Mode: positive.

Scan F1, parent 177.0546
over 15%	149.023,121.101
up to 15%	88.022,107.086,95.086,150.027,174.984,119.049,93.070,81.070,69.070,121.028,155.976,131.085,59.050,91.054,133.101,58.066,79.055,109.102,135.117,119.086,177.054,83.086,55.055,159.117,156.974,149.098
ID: The ion is C10H9O3+. Retention time: 395 s.
Annotated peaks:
  m/z 91.054 C7H7+ (C3H2O3 lost)
  m/z 93.070 C7H9+ (C3O3 lost)
  m/z 119.049 C8H7O+ (C2H2O2 lost)
  m/z 121.028 C7H5O2+ (C3H4O lost)
  m/z 149.023 C8H5O3+ (C2H4 lost)
  m/z 177.054 precursor
Chance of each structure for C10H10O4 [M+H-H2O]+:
  Monoethyl phthalate, CCOC(=O)c1ccccc1C(=O)O (19%)
  something else (81%)

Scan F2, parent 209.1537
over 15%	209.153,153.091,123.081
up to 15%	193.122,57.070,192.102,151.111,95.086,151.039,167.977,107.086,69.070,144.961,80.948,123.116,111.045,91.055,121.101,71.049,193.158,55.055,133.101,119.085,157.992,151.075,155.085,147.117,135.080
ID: The ion is C13H21O2+. Retention time: 412 s.
Annotated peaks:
  m/z 55.055 C4H7+
  m/z 57.070 C4H9+
  m/z 69.070 C5H9+
  m/z 71.049 C4H7O+
  m/z 91.055 C7H7+
  m/z 95.086 C7H11+
  m/z 107.086 C8H11+
  m/z 111.045 C6H7O2+ (C7H14 lost)
  m/z 119.085 C9H11+ (C4H10O2 lost)
  m/z 123.081 C8H11O+ (C5H10O lost)
  m/z 135.080 C9H11O+ (C4H10O lost)
  m/z 147.117 C11H15+ (C2H6O2 lost)
  m/z 151.075 C9H11O2+ (C4H10 lost)
  m/z 151.111 C10H15O+ (C3H6O lost)
  m/z 153.091 C9H13O2+ (C4H8 lost)
  m/z 193.122 C12H17O2+ (CH4 lost)
  m/z 209.153 precursor
Chance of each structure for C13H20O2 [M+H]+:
  CC(=O)C=CC12OC1(C)CCCC2(C)C (47%)
  CC1CC=C2C(C)(C)CC(=O)CC2(C)O1 (6%)
  Nectriatone C, CC(=O)C=CC1(C)C(C)CCC(=O)C1C (4%)
  something else (43%)

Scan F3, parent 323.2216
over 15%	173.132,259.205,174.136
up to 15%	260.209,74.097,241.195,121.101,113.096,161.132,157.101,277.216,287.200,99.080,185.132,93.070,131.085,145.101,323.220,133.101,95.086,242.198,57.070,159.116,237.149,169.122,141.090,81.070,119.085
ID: C19H31O4+; most likely C19H30O4 as [M+H]+. No structure assigned. Retention time: 412 s.
Annotated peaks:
  m/z 93.070 C7H9+
  m/z 99.080 C6H11O+
  m/z 113.096 C7H13O+
  m/z 131.085 C10H11+
  m/z 157.101 C12H13+
  m/z 161.132 C12H17+
  m/z 173.132 C13H17+
  m/z 241.195 C18H25+ (CH6O4 lost)
  m/z 259.205 C18H27O+ (CH2O2 + H2O lost)
  m/z 277.216 C18H29O2+ (CH2O2 lost)
  m/z 323.220 precursor

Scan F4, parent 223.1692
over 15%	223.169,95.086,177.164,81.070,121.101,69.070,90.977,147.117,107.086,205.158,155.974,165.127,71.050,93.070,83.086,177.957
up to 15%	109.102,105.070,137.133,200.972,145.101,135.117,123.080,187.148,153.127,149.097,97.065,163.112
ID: The ion is C14H23O2+. Retention time: 413 s.
Annotated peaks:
  m/z 69.070 C5H9+
  m/z 71.050 C4H7O+
  m/z 81.070 C6H9+
  m/z 83.086 C6H11+
  m/z 93.070 C7H9+
  m/z 95.086 C7H11+
  m/z 97.065 C6H9O+
  m/z 105.070 C8H9+
  m/z 107.086 C8H11+
  m/z 109.102 C8H13+
  m/z 123.080 C8H11O+
  m/z 135.117 C10H15+ (C4H8O2 lost)
  m/z 137.133 C10H17+ (C4H6O2 lost)
  m/z 145.101 C11H13+ (C3H10O2 lost)
  m/z 147.117 C11H15+ (C3H8O2 lost)
  m/z 149.097 C10H13O+ (C4H10O lost)
  m/z 153.127 C10H17O+ (C4H6O lost)
  m/z 163.112 C11H15O+ (C3H8O lost)
  m/z 165.127 C11H17O+ (C3H6O lost)
  m/z 177.164 C13H21+ (CH2O2 lost)
  m/z 187.148 C14H19+ (2 H2O lost)
  m/z 205.158 C14H21O+ (H2O lost)
  m/z 223.169 precursor

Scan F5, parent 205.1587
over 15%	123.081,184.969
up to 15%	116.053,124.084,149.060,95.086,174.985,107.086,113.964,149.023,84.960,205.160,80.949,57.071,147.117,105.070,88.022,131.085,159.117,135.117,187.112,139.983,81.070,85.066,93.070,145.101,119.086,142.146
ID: The ion is C14H21O+. Retention time: 426 s.
Annotated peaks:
  m/z 95.086 C7H11+
  m/z 107.086 C8H11+ (C6H10O lost)
  m/z 123.081 C8H11O+ (C6H10 lost)
  m/z 205.160 precursor

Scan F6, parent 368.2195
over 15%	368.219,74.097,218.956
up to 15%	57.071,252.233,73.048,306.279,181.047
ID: The ion is C21H31NNaO3+. Another ion of the same compound would help confirm this. Retention time: 429 s.
Annotated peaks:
  m/z 57.071 C4H9+
  m/z 74.097 C4H12N+
  m/z 368.219 precursor

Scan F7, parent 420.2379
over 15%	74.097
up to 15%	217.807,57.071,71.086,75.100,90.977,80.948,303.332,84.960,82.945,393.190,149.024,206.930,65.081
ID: The ion is C23H34NO6+. Another ion of the same compound would help confirm this. Retention time: 440 s.
Annotated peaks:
  m/z 57.071 C4H9+
  m/z 71.086 C5H11+
  m/z 74.097 C4H12N+

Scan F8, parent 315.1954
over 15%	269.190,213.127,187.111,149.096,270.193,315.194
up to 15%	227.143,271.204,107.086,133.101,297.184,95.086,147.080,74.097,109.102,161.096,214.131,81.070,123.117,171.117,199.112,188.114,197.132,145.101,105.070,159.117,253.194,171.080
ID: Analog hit: 7-hydroxy-1,4a-dimethyl-9-oxo-7-propan-2-yl-2,3,4,4b,5,6,10,10a-octahydrophenanthrene-1-carboxylic acid | CC(C)C1(O)C=C2C(=O)CC3C(C)(C(=O)O)CCCC3(C)C2CC1 | [M+H-H2O]+ | delta -2.0157 | -H2. 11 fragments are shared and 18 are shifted. Ion formula C20H27O3+. The scaffold is a hypothesis. Retention time: 446 s.
Annotated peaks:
  m/z 81.070 C6H9+
  m/z 95.086 C7H11+
  m/z 105.070 C8H9+
  m/z 107.086 C8H11+
  m/z 109.102 C8H13+
  m/z 123.117 C9H15+
  m/z 145.101 C11H13+
  m/z 147.080 C10H11O+
  m/z 149.096 C10H13O+
  m/z 159.117 C12H15+
  m/z 161.096 C11H13O+
  m/z 171.117 C13H15+
  m/z 187.111 C13H15O+
  m/z 197.132 C15H17+
  m/z 199.112 C14H15O+
  m/z 213.127 C15H17O+
  m/z 227.143 C16H19O+ (C4H8O2 lost)
  m/z 269.190 C19H25O+ (CH2O2 lost)
  m/z 315.194 precursor

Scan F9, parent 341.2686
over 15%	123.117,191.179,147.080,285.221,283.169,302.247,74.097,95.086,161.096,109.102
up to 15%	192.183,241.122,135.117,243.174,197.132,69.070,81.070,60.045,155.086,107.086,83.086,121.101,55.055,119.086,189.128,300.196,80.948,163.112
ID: The ion is C20H37O4+. Retention time: 454 s.
Annotated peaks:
  m/z 55.055 C4H7+
  m/z 69.070 C5H9+
  m/z 81.070 C6H9+
  m/z 83.086 C6H11+
  m/z 95.086 C7H11+
  m/z 107.086 C8H11+
  m/z 109.102 C8H13+
  m/z 119.086 C9H11+
  m/z 123.117 C9H15+
  m/z 135.117 C10H15+
  m/z 147.080 C10H11O+
  m/z 155.086 C12H11+
  m/z 161.096 C11H13O+
  m/z 163.112 C11H15O+
  m/z 191.179 C14H23+
  m/z 243.174 C17H23O+ (C3H14O3 lost)

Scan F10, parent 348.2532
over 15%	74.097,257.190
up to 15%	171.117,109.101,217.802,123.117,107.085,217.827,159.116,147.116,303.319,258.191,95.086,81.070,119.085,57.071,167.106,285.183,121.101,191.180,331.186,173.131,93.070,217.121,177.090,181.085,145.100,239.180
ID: The ion is C21H34NO3+. Retention time: 455 s.
Annotated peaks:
  m/z 57.071 C4H9+
  m/z 81.070 C6H9+
  m/z 93.070 C7H9+
  m/z 95.086 C7H11+
  m/z 107.085 C8H11+
  m/z 109.101 C8H13+
  m/z 119.085 C9H11+
  m/z 123.117 C9H15+
  m/z 145.100 C11H13+
  m/z 159.116 C12H15+
  m/z 167.106 C10H15O2+
  m/z 171.117 C13H15+
  m/z 177.090 C11H13O2+
  m/z 181.085 C10H13O3+
  m/z 191.180 C14H23+
  m/z 239.180 C18H23+
  m/z 257.190 C18H25O+ (C3H9NO2 lost)

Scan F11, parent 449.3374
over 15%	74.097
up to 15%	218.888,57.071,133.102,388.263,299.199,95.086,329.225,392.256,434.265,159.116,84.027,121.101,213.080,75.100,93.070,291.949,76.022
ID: The ion is C26H45N2O4+. Another ion of the same compound would help confirm this. Retention time: 456 s.
Annotated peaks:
  m/z 57.071 C4H9+
  m/z 74.097 C4H12N+
  m/z 95.086 C7H11+

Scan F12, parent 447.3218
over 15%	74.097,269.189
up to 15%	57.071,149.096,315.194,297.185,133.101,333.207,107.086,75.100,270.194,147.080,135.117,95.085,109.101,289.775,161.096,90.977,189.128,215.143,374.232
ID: No annotation. Retention time: 467 s.

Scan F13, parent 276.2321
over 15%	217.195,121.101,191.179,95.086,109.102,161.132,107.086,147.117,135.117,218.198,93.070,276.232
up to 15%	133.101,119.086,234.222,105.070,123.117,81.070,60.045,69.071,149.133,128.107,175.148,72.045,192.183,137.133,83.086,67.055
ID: Ion formula probably C18H30NO+. Retention time: 477 s.
Annotated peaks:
  m/z 60.045 C2H6NO+
  m/z 67.055 C5H7+
  m/z 69.071 C5H9+
  m/z 72.045 C3H6NO+
  m/z 81.070 C6H9+
  m/z 83.086 C6H11+
  m/z 93.070 C7H9+
  m/z 95.086 C7H11+
  m/z 105.070 C8H9+
  m/z 107.086 C8H11+
  m/z 109.102 C8H13+
  m/z 119.086 C9H11+
  m/z 123.117 C9H15+
  m/z 128.107 C7H14NO+
  m/z 135.117 C10H15+
  m/z 137.133 C10H17+
  m/z 147.117 C11H15+
  m/z 149.133 C11H17+
  m/z 161.132 C12H17+
  m/z 175.148 C13H19+
  m/z 191.179 C14H23+ (C4H7NO lost)
  m/z 217.195 C16H25+ (C2H5NO lost)
  m/z 234.222 C16H28N+ (C2H2O lost)
  m/z 276.232 precursor

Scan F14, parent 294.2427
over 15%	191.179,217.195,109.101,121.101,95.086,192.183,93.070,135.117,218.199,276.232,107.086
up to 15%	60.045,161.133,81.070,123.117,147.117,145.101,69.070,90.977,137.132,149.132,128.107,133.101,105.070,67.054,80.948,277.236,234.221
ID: Ion formula probably C18H32NO2+. Retention time: 477 s.
Annotated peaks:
  m/z 60.045 C2H6NO+
  m/z 67.054 C5H7+
  m/z 69.070 C5H9+
  m/z 81.070 C6H9+
  m/z 93.070 C7H9+
  m/z 95.086 C7H11+
  m/z 105.070 C8H9+
  m/z 107.086 C8H11+
  m/z 109.101 C8H13+
  m/z 123.117 C9H15+
  m/z 128.107 C7H14NO+
  m/z 135.117 C10H15+
  m/z 137.132 C10H17+
  m/z 145.101 C11H13+
  m/z 147.117 C11H15+
  m/z 149.132 C11H17+
  m/z 161.133 C12H17+
  m/z 191.179 C14H23+
  m/z 217.195 C16H25+ (C2H7NO2 lost)
  m/z 234.221 C16H28N+ (C2H4O2 lost)
  m/z 276.232 C18H30NO+ (H2O lost)

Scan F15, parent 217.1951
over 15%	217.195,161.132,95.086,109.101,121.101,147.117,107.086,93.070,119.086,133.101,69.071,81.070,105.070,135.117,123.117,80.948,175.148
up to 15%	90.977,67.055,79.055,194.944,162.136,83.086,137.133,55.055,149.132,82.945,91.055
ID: The ion is C16H25+. Retention time: 481 s.
Annotated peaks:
  m/z 55.055 C4H7+
  m/z 67.055 C5H7+
  m/z 69.071 C5H9+
  m/z 79.055 C6H7+
  m/z 81.070 C6H9+
  m/z 83.086 C6H11+
  m/z 91.055 C7H7+
  m/z 93.070 C7H9+
  m/z 95.086 C7H11+
  m/z 105.070 C8H9+
  m/z 107.086 C8H11+
  m/z 109.101 C8H13+
  m/z 119.086 C9H11+ (C7H14 lost)
  m/z 123.117 C9H15+ (C7H10 lost)
  m/z 135.117 C10H15+ (C6H10 lost)
  m/z 137.133 C10H17+ (C6H8 lost)
  m/z 147.117 C11H15+ (C5H10 lost)
  m/z 149.132 C11H17+ (C5H8 lost)
  m/z 161.132 C12H17+ (C4H8 lost)
  m/z 175.148 C13H19+ (C3H6 lost)
  m/z 217.195 precursor

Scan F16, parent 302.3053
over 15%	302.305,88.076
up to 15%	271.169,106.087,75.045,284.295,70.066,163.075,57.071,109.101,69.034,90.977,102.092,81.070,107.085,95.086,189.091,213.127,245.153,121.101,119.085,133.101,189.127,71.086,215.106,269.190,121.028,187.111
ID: The ion is C18H40NO2+. Retention time: 491 s.
Annotated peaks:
  m/z 57.071 C4H9+
  m/z 69.034 C4H5O+
  m/z 71.086 C5H11+
  m/z 75.045 C3H7O2+
  m/z 81.070 C6H9+
  m/z 95.086 C7H11+
  m/z 107.085 C8H11+
  m/z 109.101 C8H13+
  m/z 284.295 C18H38NO+ (H2O lost)
  m/z 302.305 precursor

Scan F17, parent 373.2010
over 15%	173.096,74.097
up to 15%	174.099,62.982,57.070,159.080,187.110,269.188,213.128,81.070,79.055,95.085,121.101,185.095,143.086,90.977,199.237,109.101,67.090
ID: C22H29O5+; most likely C22H28O5 as [M+H]+. No structure assigned. Likely class: Prenol lipids. Retention time: 494 s.
Annotated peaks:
  m/z 57.070 C4H9+
  m/z 159.080 C11H11O+
  m/z 173.096 C12H13O+
  m/z 213.128 C15H17O+

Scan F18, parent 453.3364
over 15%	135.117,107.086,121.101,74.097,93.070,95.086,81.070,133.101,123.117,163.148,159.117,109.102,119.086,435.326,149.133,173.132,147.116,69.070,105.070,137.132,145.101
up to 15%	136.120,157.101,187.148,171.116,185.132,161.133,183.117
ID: The ion is C30H45O3+. Retention time: 519 s.
Annotated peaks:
  m/z 69.070 C5H9+
  m/z 81.070 C6H9+
  m/z 93.070 C7H9+
  m/z 95.086 C7H11+
  m/z 105.070 C8H9+
  m/z 107.086 C8H11+
  m/z 109.102 C8H13+
  m/z 119.086 C9H11+
  m/z 123.117 C9H15+
  m/z 135.117 C10H15+
  m/z 137.132 C10H17+
  m/z 145.101 C11H13+
  m/z 147.116 C11H15+
  m/z 149.133 C11H17+
  m/z 157.101 C12H13+
  m/z 159.117 C12H15+
  m/z 161.133 C12H17+
  m/z 163.148 C12H19+
  m/z 173.132 C13H17+
  m/z 183.117 C14H15+
  m/z 185.132 C14H17+
  m/z 187.148 C14H19+
  m/z 435.326 C30H43O2+ (H2O lost)

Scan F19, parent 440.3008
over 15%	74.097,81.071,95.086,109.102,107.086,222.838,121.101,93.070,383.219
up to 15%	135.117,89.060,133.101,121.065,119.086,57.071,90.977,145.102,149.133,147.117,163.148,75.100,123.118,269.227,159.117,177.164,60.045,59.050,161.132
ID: The ion is C24H42NO6+. Retention time: 522 s.
Annotated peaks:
  m/z 57.071 C4H9+
  m/z 59.050 C3H7O+
  m/z 81.071 C6H9+
  m/z 93.070 C7H9+
  m/z 95.086 C7H11+
  m/z 107.086 C8H11+
  m/z 109.102 C8H13+
  m/z 119.086 C9H11+
  m/z 121.065 C8H9O+
  m/z 123.118 C9H15+
  m/z 135.117 C10H15+
  m/z 145.102 C11H13+
  m/z 147.117 C11H15+
  m/z 149.133 C11H17+
  m/z 159.117 C12H15+
  m/z 161.132 C12H17+
  m/z 163.148 C12H19+
  m/z 177.164 C13H21+

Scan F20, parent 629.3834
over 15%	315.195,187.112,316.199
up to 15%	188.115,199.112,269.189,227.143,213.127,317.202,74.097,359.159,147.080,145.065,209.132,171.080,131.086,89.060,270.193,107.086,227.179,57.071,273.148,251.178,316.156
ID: The ion is C40H53O6+. Likely class: Prenol lipids. Retention time: 529 s.
Annotated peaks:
  m/z 187.112 C13H15O+
  m/z 199.112 C14H15O+
  m/z 213.127 C15H17O+
  m/z 227.143 C16H19O+
  m/z 269.189 C19H25O+
  m/z 315.195 C20H27O3+

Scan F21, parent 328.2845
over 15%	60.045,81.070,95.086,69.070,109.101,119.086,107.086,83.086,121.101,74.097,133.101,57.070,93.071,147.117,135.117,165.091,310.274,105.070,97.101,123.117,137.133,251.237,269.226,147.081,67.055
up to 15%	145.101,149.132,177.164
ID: The ion is C19H38NO3+. Retention time: 533 s.
Annotated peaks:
  m/z 57.070 C4H9+
  m/z 60.045 C2H6NO+
  m/z 67.055 C5H7+
  m/z 69.070 C5H9+
  m/z 74.097 C4H12N+
  m/z 81.070 C6H9+
  m/z 83.086 C6H11+
  m/z 93.071 C7H9+
  m/z 95.086 C7H11+
  m/z 97.101 C7H13+
  m/z 105.070 C8H9+
  m/z 107.086 C8H11+
  m/z 109.101 C8H13+
  m/z 119.086 C9H11+
  m/z 123.117 C9H15+
  m/z 135.117 C10H15+
  m/z 137.133 C10H17+
  m/z 145.101 C11H13+
  m/z 147.081 C10H11O+
  m/z 147.117 C11H15+
  m/z 149.132 C11H17+
  m/z 165.091 C10H13O2+
  m/z 177.164 C13H21+
  m/z 251.237 C17H31O+ (C2H7NO2 lost)
  m/z 310.274 C19H36NO2+ (H2O lost)

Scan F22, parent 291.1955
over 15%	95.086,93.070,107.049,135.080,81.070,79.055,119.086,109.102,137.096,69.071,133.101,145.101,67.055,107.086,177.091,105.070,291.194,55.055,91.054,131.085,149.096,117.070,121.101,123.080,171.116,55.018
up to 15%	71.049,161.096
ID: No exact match. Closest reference: FA 18:4;O ([M+H]+ 293.2111), shifted by -2.0157 (-H2). 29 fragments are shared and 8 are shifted. Formula C18H26O3, [M+H]+. Most simply two fewer hydrogens (one more ring or double bond), position undetermined. The link is tentative. Retention time: 534 s.
Annotated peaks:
  m/z 55.018 C3H3O+
  m/z 55.055 C4H7+
  m/z 67.055 C5H7+
  m/z 69.071 C5H9+
  m/z 71.049 C4H7O+
  m/z 79.055 C6H7+
  m/z 81.070 C6H9+
  m/z 91.054 C7H7+
  m/z 93.070 C7H9+
  m/z 95.086 C7H11+
  m/z 105.070 C8H9+
  m/z 107.049 C7H7O+
  m/z 107.086 C8H11+
  m/z 109.102 C8H13+
  m/z 117.070 C9H9+
  m/z 119.086 C9H11+
  m/z 123.080 C8H11O+
  m/z 131.085 C10H11+
  m/z 135.080 C9H11O+
  m/z 137.096 C9H13O+
  m/z 145.101 C11H13+
  m/z 149.096 C10H13O+
  m/z 161.096 C11H13O+
  m/z 171.116 C13H15+
  m/z 291.194 precursor

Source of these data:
Source given for the study: environmental samples
Acquired on: Q Exactive HF
Preparation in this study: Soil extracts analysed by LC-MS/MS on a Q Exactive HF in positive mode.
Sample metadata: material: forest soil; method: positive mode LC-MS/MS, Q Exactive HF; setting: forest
Study: Tuebingen Forest Soil Meta-Metabolome
Tags: Soil, Meta-Metabolome
